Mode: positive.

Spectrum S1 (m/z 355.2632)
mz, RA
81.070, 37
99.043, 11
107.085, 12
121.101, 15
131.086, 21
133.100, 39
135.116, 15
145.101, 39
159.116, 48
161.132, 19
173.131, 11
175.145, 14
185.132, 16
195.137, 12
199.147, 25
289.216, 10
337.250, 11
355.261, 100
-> Assigned ions: 199.147 C15H19+, 159.116 C12H15+, 145.101 C11H13+, 133.100 C10H13+, 131.086 C10H11+, 81.070 C6H9+. The ion is C24H35O2+. Class: Steroids and steroid derivatives.

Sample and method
Source: Homo sapiens
Mass spectrometer: 6545 Q-TOF LC/MS
Project: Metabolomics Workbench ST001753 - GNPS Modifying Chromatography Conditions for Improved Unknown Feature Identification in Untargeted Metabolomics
Keywords: GNPS
